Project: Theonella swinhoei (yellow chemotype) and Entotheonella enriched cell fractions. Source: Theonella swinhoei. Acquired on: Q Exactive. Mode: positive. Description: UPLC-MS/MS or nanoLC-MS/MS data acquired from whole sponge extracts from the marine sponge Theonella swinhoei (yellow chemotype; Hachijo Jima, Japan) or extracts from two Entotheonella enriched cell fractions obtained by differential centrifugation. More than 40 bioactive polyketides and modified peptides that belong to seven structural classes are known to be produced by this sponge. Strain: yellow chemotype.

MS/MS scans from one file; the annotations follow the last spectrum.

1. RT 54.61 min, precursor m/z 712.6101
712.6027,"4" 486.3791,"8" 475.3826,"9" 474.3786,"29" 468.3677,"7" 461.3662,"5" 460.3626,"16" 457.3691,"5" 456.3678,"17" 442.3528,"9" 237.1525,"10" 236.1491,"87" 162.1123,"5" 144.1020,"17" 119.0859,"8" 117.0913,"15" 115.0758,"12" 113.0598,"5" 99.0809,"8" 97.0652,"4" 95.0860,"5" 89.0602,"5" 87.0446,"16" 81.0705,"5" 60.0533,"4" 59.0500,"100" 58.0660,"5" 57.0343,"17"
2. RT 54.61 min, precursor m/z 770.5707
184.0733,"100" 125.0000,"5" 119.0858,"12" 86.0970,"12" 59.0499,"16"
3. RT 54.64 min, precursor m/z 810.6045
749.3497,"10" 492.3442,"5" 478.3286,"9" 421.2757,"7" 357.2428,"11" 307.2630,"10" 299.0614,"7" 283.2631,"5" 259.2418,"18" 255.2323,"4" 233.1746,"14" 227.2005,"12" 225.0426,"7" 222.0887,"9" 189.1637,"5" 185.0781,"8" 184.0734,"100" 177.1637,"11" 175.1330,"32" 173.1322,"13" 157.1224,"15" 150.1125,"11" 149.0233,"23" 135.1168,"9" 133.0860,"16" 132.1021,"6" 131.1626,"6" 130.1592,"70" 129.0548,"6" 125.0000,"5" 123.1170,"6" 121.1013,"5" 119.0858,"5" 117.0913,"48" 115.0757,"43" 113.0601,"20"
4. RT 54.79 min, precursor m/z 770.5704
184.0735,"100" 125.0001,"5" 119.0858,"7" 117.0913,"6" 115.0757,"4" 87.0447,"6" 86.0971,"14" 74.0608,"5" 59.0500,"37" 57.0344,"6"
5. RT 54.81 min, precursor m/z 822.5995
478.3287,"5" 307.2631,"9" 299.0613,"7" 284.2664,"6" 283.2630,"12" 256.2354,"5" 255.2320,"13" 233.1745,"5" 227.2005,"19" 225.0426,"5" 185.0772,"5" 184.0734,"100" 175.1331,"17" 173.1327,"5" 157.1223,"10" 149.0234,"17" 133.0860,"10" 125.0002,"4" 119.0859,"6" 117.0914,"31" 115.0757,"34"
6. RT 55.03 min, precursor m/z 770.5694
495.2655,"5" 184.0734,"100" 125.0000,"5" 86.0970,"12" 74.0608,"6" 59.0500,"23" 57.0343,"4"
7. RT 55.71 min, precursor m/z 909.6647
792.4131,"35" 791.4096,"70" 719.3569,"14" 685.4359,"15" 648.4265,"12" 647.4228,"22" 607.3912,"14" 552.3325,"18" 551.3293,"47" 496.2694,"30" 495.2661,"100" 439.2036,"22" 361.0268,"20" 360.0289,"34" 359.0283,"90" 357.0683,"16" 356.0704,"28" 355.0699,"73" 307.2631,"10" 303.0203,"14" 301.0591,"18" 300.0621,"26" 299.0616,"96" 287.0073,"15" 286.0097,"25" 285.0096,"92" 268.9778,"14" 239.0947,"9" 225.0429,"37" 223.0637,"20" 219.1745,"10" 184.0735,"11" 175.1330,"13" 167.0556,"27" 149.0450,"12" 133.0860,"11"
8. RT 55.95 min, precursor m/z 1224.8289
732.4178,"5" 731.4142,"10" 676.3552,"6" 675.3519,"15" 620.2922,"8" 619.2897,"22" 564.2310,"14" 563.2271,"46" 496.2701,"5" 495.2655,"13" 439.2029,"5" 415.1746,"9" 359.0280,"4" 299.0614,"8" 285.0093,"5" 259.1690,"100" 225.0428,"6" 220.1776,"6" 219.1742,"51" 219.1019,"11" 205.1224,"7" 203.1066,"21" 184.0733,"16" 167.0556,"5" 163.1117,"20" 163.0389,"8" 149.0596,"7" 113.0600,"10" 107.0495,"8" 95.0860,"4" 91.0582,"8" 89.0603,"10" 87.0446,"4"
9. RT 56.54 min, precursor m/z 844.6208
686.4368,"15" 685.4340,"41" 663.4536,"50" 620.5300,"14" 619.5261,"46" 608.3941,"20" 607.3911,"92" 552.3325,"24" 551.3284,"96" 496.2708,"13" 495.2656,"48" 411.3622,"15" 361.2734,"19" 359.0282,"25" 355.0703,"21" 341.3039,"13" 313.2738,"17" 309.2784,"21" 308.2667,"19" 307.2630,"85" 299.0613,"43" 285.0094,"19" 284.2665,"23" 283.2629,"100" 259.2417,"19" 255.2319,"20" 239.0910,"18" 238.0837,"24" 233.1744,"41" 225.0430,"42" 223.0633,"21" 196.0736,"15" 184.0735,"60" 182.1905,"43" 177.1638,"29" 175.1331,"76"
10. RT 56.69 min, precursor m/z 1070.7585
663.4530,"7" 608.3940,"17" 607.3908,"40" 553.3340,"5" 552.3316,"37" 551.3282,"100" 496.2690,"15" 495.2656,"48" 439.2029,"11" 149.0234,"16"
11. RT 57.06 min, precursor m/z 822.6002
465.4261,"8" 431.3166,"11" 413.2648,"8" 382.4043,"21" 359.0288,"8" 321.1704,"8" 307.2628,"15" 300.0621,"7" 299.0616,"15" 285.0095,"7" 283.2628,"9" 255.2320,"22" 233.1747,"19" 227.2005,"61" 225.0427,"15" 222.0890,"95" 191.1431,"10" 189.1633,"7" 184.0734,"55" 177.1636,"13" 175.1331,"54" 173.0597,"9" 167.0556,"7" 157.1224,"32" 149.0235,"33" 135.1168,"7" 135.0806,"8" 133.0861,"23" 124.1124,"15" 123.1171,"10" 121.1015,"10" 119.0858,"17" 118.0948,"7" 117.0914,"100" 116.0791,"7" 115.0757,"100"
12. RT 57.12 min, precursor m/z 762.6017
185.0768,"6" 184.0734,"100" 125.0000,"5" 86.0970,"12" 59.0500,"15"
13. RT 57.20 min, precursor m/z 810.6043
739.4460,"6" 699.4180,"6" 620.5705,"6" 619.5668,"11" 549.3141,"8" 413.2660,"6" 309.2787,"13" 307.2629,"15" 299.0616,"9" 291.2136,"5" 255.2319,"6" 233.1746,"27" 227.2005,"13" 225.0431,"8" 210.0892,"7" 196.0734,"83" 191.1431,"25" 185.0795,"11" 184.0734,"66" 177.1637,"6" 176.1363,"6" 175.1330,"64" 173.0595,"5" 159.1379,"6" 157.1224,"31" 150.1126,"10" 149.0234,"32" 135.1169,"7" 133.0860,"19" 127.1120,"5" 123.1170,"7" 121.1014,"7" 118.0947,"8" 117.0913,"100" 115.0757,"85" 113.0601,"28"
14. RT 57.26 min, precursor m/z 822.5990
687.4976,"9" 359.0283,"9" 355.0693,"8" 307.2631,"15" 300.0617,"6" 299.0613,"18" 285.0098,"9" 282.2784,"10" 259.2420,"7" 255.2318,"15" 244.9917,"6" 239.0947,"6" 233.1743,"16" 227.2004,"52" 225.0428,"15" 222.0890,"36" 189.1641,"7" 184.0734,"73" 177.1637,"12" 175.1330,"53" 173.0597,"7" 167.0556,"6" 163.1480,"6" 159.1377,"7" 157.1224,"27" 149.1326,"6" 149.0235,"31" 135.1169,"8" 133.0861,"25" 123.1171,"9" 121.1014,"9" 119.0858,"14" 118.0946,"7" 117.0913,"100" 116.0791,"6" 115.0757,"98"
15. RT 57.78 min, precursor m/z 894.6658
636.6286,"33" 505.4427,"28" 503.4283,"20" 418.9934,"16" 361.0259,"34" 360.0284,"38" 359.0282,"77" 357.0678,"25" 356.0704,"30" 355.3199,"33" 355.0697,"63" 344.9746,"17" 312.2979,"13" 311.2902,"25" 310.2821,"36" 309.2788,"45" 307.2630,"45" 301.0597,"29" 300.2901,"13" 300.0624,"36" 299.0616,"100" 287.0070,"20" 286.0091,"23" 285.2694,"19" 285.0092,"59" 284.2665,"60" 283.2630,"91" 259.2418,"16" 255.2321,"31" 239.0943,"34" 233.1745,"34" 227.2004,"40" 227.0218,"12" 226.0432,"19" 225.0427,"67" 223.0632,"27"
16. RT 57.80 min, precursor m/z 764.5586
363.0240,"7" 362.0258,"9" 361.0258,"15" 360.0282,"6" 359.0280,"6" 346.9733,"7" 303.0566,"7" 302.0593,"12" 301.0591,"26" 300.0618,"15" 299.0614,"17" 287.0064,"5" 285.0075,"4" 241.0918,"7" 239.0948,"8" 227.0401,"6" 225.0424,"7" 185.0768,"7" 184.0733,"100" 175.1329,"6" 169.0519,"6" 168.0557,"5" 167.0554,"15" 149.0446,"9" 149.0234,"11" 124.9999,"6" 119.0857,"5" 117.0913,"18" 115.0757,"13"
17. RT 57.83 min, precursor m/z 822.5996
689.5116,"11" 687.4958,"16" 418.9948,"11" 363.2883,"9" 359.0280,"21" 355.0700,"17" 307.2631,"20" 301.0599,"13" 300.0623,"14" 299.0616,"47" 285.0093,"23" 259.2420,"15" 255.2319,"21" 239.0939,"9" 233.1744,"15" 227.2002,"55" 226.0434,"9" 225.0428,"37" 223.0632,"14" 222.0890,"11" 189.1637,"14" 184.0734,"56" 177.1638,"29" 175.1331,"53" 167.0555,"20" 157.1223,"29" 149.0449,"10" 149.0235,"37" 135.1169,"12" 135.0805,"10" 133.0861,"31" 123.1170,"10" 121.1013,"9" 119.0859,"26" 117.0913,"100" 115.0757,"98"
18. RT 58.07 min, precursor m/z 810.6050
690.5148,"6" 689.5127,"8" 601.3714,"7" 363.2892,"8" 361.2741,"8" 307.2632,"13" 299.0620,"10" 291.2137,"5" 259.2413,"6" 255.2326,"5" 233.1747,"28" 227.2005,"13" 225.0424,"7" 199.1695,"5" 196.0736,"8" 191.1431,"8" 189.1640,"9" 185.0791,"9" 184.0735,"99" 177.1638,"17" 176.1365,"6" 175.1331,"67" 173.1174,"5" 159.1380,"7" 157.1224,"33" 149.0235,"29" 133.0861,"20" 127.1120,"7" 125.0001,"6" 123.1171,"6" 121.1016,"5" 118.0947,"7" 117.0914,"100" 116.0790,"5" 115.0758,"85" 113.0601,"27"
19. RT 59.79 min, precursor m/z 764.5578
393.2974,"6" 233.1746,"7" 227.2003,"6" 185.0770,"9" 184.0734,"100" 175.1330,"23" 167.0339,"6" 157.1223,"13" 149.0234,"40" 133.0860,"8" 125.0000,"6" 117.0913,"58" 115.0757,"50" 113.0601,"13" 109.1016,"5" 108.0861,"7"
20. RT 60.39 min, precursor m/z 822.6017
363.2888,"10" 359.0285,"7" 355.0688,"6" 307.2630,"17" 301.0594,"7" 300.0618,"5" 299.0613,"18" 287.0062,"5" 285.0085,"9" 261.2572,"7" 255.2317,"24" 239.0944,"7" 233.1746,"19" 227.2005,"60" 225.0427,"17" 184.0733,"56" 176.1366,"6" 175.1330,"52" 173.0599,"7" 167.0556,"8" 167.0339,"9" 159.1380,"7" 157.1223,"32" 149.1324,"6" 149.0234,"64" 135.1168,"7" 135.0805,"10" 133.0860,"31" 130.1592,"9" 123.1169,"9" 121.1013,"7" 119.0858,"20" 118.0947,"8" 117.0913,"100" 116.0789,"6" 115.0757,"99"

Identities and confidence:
1 (712.6101): DGTS 32:0, C42H81NO7, [M+H]+; DGTS or DGTA betaine lipid by its class-specific fragments. Only the total of carbons and double bonds is known.
Peak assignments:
  57.0343: C3H5O+
  58.0660: C3H8N+
  59.0500: C3H7O+
  81.0705: C6H9+
  87.0446: C4H7O2+
  95.0860: C7H11+
  97.0652: C6H9O+
  99.0809: C6H11O+
  113.0598: C6H9O2+
  115.0758: C6H11O2+
  117.0913: C6H13O2+
  119.0859: C9H11+
  144.1020: C7H14NO2+
  162.1123: C7H16NO3+
  236.1491: C10H22NO5+
  442.3528: C25H48NO5+
  456.3678: C26H50NO5+
  460.3626: C25H50NO6+
  468.3677: C27H50NO5+
  474.3786: C26H52NO6+
  486.3791: C27H52NO6+
2 (770.5707): Composition C43H81NO8P+; not identified further. Likely class: Glycerophospholipids. Estimated probability 0.99.
Peak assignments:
  59.0499: C3H7O+
  86.0970: C5H12N+
  119.0858: C9H11+
  125.0000: C2H6O4P+
  184.0733: C5H15NO4P+
3 (810.6045): Lipid: PC 38:4 (C46H84NO8P, [M+H]+). Sum composition; the individual chains are not resolved.
Peak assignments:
  113.0601: C6H9O2+
  115.0757: C6H11O2+
  117.0913: C6H13O2+
  119.0858: C9H11+
  121.1013: C9H13+
  123.1170: C9H15+
  125.0000: C2H6O4P+
  129.0548: C6H9O3+
  130.1592: C8H20N+
  132.1021: C6H14NO2+
  135.1168: C10H15+
  150.1125: C6H16NO3+
  157.1224: C9H17O2+
  173.1322: C13H17+
  175.1330: C9H19O3+
  177.1637: C13H21+
  184.0734: C5H15NO4P+
  189.1637: C14H21+
  222.0887: C8H17NO4P+
  227.2005: C14H27O2+
  233.1746: C12H25O4+
  255.2323: C16H31O2+
  259.2418: C19H31+
  283.2631: C18H35O2+
  307.2630: C20H35O2+
  478.3286: C24H49NO6P+
  492.3442: C25H51NO6P+
4 (770.5704): Composition C43H81NO8P+; not identified further.
Peak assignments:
  57.0344: C3H5O+
  59.0500: C3H7O+
  74.0608: C3H8NO+
  86.0971: C5H12N+
  87.0447: C4H7O2+
  115.0757: C6H11O2+
  117.0913: C6H13O2+
  119.0858: C9H11+
  125.0001: C2H6O4P+
  184.0735: C5H15NO4P+
5 (822.5995): Composition C47H85NO8P+; not identified further. Likely class: Glycerophospholipids. Estimated probability 0.90.
Peak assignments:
  115.0757: C6H11O2+
  117.0914: C6H13O2+
  119.0859: C9H11+
  125.0002: C2H6O4P+
  157.1223: C9H17O2+
  173.1327: C13H17+
  175.1331: C9H19O3+
  184.0734: C5H15NO4P+
  227.2005: C14H27O2+
  233.1745: C12H25O4+
  255.2320: C16H31O2+
  283.2630: C18H35O2+
  307.2631: C20H35O2+
  478.3287: C24H49NO6P+
6 (770.5694): Composition C43H81NO8P+; not identified further. Likely class: Glycerophospholipids. Estimated probability 0.99.
Peak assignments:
  57.0343: C3H5O+
  59.0500: C3H7O+
  74.0608: C3H8NO+
  86.0970: C5H12N+
  125.0000: C2H6O4P+
  184.0734: C5H15NO4P+
7 (909.6647): Unassigned.
8 (1224.8289): No annotation.
9 (844.6208): ether phosphatidylcholine; PC O-42:8; C50H86NO7P; [M+H]+. Sum composition; the individual chains are not resolved.
Peak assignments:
  175.1331: C9H19O3+
  177.1638: C13H21+
  182.1905: C12H24N+
  184.0735: C5H15NO4P+
  196.0736: C6H15NO4P+
  233.1744: C12H25O4+
  238.0837: C8H17NO5P+
  255.2319: C16H31O2+
  259.2417: C19H31+
  283.2629: C18H35O2+
  307.2630: C20H35O2+
  309.2784: C20H37O2+
  313.2738: C19H37O3+
  341.3039: C21H41O3+
  361.2734: C23H37O3+
  411.3622: C29H47O+
10 (1070.7585): Unknown.
11 (822.6002): Formula only (level 4): ion C47H85NO8P+; adduct uncertain.
Peak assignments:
  115.0757: C6H11O2+
  117.0914: C6H13O2+
  119.0858: C9H11+
  121.1015: C9H13+
  123.1171: C9H15+
  124.1124: C8H14N+
  135.0806: C9H11O+
  135.1168: C10H15+
  157.1224: C9H17O2+
  175.1331: C9H19O3+
  177.1636: C13H21+
  184.0734: C5H15NO4P+
  189.1633: C14H21+
  191.1431: C13H19O+
  222.0890: C8H17NO4P+
  227.2005: C14H27O2+
  233.1747: C12H25O4+
  255.2320: C16H31O2+
  283.2628: C18H35O2+
  307.2628: C20H35O2+
  321.1704: C18H25O5+
  382.4043: C25H52NO+
  431.3166: C27H43O4+
12 (762.6017): Lipid: PC 34:0 (C42H84NO8P, [M+H]+). Only the total of carbons and double bonds is known.
Peak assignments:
  59.0500: C3H7O+
  86.0970: C5H12N+
  125.0000: C2H6O4P+
  184.0734: C5H15NO4P+
13 (810.6043): Lipid: PC 38:4 (C46H84NO8P, [M+H]+). Sum composition; the individual chains are not resolved.
Peak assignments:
  113.0601: C6H9O2+
  115.0757: C6H11O2+
  117.0913: C6H13O2+
  121.1014: C9H13+
  123.1170: C9H15+
  127.1120: C8H15O+
  135.1169: C10H15+
  150.1126: C6H16NO3+
  157.1224: C9H17O2+
  159.1379: C9H19O2+
  175.1330: C9H19O3+
  177.1637: C13H21+
  184.0734: C5H15NO4P+
  191.1431: C13H19O+
  196.0734: C6H15NO4P+
  210.0892: C7H17NO4P+
  227.2005: C14H27O2+
  233.1746: C12H25O4+
  255.2319: C16H31O2+
  291.2136: C22H27+
  307.2629: C20H35O2+
  309.2787: C20H37O2+
14 (822.5990): Formula only (level 4): ion C47H85NO8P+; adduct uncertain.
Peak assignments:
  115.0757: C6H11O2+
  117.0913: C6H13O2+
  119.0858: C9H11+
  121.1014: C9H13+
  123.1171: C9H15+
  135.1169: C10H15+
  149.1326: C11H17+
  157.1224: C9H17O2+
  159.1377: C9H19O2+
  163.1480: C12H19+
  175.1330: C9H19O3+
  177.1637: C13H21+
  184.0734: C5H15NO4P+
  189.1641: C14H21+
  222.0890: C8H17NO4P+
  227.2004: C14H27O2+
  233.1743: C12H25O4+
  255.2318: C16H31O2+
  259.2420: C19H31+
  282.2784: C18H36NO+
  307.2631: C20H35O2+
  687.4976: C38H72O8P+
15 (894.6658): Unknown.
16 (764.5586): [M+H]+ of PC O-36:6, C44H78NO7P (rule-based lipid annotation). Only the total of carbons and double bonds is known.
Peak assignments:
  115.0757: C6H11O2+
  117.0913: C6H13O2+
  119.0857: C9H11+
  124.9999: C2H6O4P+
  169.0519: C8H9O4+
  175.1329: C9H19O3+
  184.0733: C5H15NO4P+
17 (822.5996): The ion is best explained as C47H85NO8P+.
Peak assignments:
  115.0757: C6H11O2+
  117.0913: C6H13O2+
  119.0859: C9H11+
  121.1013: C9H13+
  123.1170: C9H15+
  135.0805: C9H11O+
  135.1169: C10H15+
  149.0449: C5H9O5+
  157.1223: C9H17O2+
  175.1331: C9H19O3+
  177.1638: C13H21+
  184.0734: C5H15NO4P+
  189.1637: C14H21+
  222.0890: C8H17NO4P+
  227.2002: C14H27O2+
  233.1744: C12H25O4+
  239.0939: C12H15O5+
  255.2319: C16H31O2+
  259.2420: C19H31+
  307.2631: C20H35O2+
  363.2883: C23H39O3+
  687.4958: C38H72O8P+
18 (810.6050): PC 38:4, C46H84NO8P, [M+H]+; phosphatidylcholine by its class-specific fragments. Only the total of carbons and double bonds is known.
Peak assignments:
  113.0601: C6H9O2+
  115.0758: C6H11O2+
  117.0914: C6H13O2+
  121.1016: C9H13+
  123.1171: C9H15+
  125.0001: C2H6O4P+
  127.1120: C8H15O+
  157.1224: C9H17O2+
  159.1380: C9H19O2+
  173.1174: C9H17O3+
  175.1331: C9H19O3+
  177.1638: C13H21+
  184.0735: C5H15NO4P+
  189.1640: C14H21+
  191.1431: C13H19O+
  196.0736: C6H15NO4P+
  199.1695: C12H23O2+
  227.2005: C14H27O2+
  233.1747: C12H25O4+
  255.2326: C16H31O2+
  259.2413: C19H31+
  291.2137: C22H27+
  307.2632: C20H35O2+
  361.2741: C23H37O3+
  363.2892: C23H39O3+
  689.5127: C38H74O8P+
  690.5148: C37H73NO8P+
19 (764.5578): [M+H]+ of PC O-36:6, C44H78NO7P (rule-based lipid annotation).
Peak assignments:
  109.1016: C8H13+
  113.0601: C6H9O2+
  115.0757: C6H11O2+
  117.0913: C6H13O2+
  125.0000: C2H6O4P+
  157.1223: C9H17O2+
  167.0339: C8H7O4+
  175.1330: C9H19O3+
  184.0734: C5H15NO4P+
  227.2003: C14H27O2+
  233.1746: C12H25O4+
20 (822.6017): Precursor ion composition C47H85NO8P+; no structure assigned.
Peak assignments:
  115.0757: C6H11O2+
  117.0913: C6H13O2+
  119.0858: C9H11+
  121.1013: C9H13+
  123.1169: C9H15+
  130.1592: C8H20N+
  135.0805: C9H11O+
  135.1168: C10H15+
  149.1324: C11H17+
  157.1223: C9H17O2+
  159.1380: C9H19O2+
  167.0339: C8H7O4+
  175.1330: C9H19O3+
  184.0733: C5H15NO4P+
  227.2005: C14H27O2+
  233.1746: C12H25O4+
  255.2317: C16H31O2+
  261.2572: C19H33+
  307.2630: C20H35O2+
  363.2888: C23H39O3+
